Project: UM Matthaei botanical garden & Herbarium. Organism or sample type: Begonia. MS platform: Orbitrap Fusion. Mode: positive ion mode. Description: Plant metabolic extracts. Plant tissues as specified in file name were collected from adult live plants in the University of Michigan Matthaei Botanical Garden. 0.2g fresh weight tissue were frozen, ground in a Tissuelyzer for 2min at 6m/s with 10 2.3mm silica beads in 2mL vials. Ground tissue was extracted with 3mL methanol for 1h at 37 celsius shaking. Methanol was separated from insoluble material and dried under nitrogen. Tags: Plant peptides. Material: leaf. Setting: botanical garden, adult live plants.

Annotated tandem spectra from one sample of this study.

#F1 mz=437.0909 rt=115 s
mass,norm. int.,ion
108.9169,26,
142.9478,47,
169.0477,49,C6H10NaO4+
185.0421,490,C6H10NaO5+
201.0352,28,
203.0526,473,C6H12NaO6+
213.0369,134,C7H10NaO6+
231.0476,562,C7H12NaO7+
257.0267,128,C8H10NaO8+
258.9215,26,
274.8979,45,
275.0370,490,C8H12NaO9+
275.2631,30,
365.1050,369,C12H22NaO11+ (C2O3 lost)
393.0519,47,
393.0998,630,C13H22NaO12+ (CO2 lost)
437.0891,1000,precursor
Assignment: C14H22NaO14+; most likely C14H22O14 as [M+Na]+. No structure assigned.
Candidates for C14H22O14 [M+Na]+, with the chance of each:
- O=C(O)C(=O)OCC1OC(OC2(CO)OC(CO)C(O)C2O)C(O)C(O)C1O (in silico), p=0.07
- O=C(O)C(=O)OCC1(OC2OC(CO)C(O)C(O)C2O)OC(CO)C(O)C1O (in silico), p=0.03
- something else, p=0.90

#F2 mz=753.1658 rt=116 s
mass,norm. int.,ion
123.0441,438,C7H7O2+
127.0391,1000,C6H7O3+
139.0391,476,C7H7O3+
163.0390,858,C9H7O3+
247.0604,595,C13H11O5+
255.0501,438,C11H11O7+
265.0347,382,C12H9O7+
283.0424,552,
301.0529,581,
409.0530,686,
413.0507,234,C20H13O10+
421.0770,393,C19H17O11+
427.0659,366,C21H15O10+
431.0605,559,C20H15O11+
449.0710,853,C20H17O12+
461.0714,359,C21H17O12+
565.0954,456,
583.1072,474,C28H23O14+
Assignment: C36H33O18+; most likely C36H32O18 as [M+H]+. No structure assigned.

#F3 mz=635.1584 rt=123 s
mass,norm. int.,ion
51.9674,54,
58.8992,65,
317.0836,634,C11H18NaO9+
323.0526,980,C16H12NaO6+
341.0647,143,
348.8008,77,
617.0584,94,
617.1485,1000,C27H30NaO15+ (H2O lost)
635.1580,753,precursor
Assignment: C27H32NaO16+; most likely C27H32O16 as [M+Na]+. No structure assigned.

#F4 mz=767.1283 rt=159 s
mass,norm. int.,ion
83.0997,54,
154.9856,66,
163.0391,91,C9H7O3+
176.1031,62,
185.0209,109,C9H6NaO3+
233.0266,622,C6H10NaO8+
341.7780,70,
395.0586,1000,C15H16NaO11+
415.7003,63,
549.0037,61,
620.6238,77,
746.0135,64,
Assignment: Ion formula C30H32NaO22+; adduct and structure open. Class: Organooxygen compounds.

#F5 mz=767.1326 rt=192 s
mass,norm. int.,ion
163.0389,117,C9H7O3+
185.0212,137,C9H6NaO3+
233.0268,963,C6H10NaO8+
239.0238,48,
257.0328,49,
395.0593,1000,C15H16NaO11+
411.0253,52,
413.0379,99,
Assignment: Ion formula C30H32NaO22+; adduct and structure open. Class: Organooxygen compounds.

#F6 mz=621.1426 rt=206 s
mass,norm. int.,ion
58.9212,47,
62.0108,59,
287.9453,71,
309.0365,897,C15H10NaO6+
317.0836,628,C11H18NaO9+
327.0467,240,C15H12NaO7+
403.7310,68,
452.3737,70,
489.0997,118,C21H22NaO12+
603.1321,1000,C26H28NaO15+ (H2O lost)
621.1418,799,precursor
Assignment: C26H30NaO16+; most likely C26H30O16 as [M+Na]+. No structure assigned.

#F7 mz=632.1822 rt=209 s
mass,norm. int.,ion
73.0289,66,C3H5O2+
97.0289,44,C5H5O2+
111.0444,64,C6H7O2+
115.0395,53,C5H7O3+
137.0233,541,C7H5O3+
139.0391,147,C7H7O3+
155.0339,970,C7H7O4+
167.0338,1000,C8H7O4+
Assignment: C26H34NO17+; most likely C26H30O17 as [M+NH4]+. No structure assigned.

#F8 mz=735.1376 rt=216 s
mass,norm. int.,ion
147.0440,139,C9H7O2+
169.0261,193,C9H6NaO2+
215.0150,60,
233.0266,832,C6H10NaO8+
379.0630,1000,C15H16NaO10+
Assignment: Ion formula C30H32NaO20+; adduct and structure open.

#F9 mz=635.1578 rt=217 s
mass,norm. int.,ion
121.9289,71,
142.8803,57,
174.8108,66,
250.1214,85,
317.0836,756,C11H18NaO9+
323.0523,1000,C16H12NaO6+
341.0634,272,C16H14NaO7+
341.1028,76,C19H17O6+
365.4493,76,
384.4567,70,
452.0366,82,
461.1299,76,C19H25O13+
503.1152,91,C22H24NaO12+
548.6743,69,
617.1485,860,C27H30NaO15+ (H2O lost)
635.1567,922,precursor
Assignment: C27H32NaO16+; most likely C27H32O16 as [M+Na]+. No structure assigned.

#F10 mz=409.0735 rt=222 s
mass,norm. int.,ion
163.0389,128,C9H7O3+
185.0210,45,C9H6NaO3+
247.0422,1000,C7H12NaO8+
409.0731,448,precursor
Assignment: C16H18NaO11+; most likely C16H18O11 as [M+Na]+. No structure assigned.

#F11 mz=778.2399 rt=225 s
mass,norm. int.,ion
71.0498,139,C4H7O+
85.0289,266,C4H5O2+
97.0288,95,C5H5O2+
111.0443,109,C6H7O2+
115.0391,80,C5H7O3+
129.0546,203,C6H9O3+
137.0233,578,C7H5O3+
139.0390,141,C7H7O3+
147.0651,59,C6H11O4+
155.0338,1000,C7H7O4+
167.0338,927,C8H7O4+
209.0445,71,C10H9O5+
225.0757,45,C11H13O5+
233.0441,47,C12H9O5+
277.0706,59,C14H13O6+
Assignment: C32H44NO21+; most likely C32H40O21 as [M+NH4]+. No structure assigned.

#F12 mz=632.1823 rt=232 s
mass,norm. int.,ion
73.0291,41,C3H5O2+
111.0443,61,C6H7O2+
115.0392,42,C5H7O3+
137.0233,561,C7H5O3+
139.0390,139,C7H7O3+
155.0339,1000,C7H7O4+
167.0339,921,C8H7O4+
Assignment: C26H34NO17+; most likely C26H30O17 as [M+NH4]+. No structure assigned.
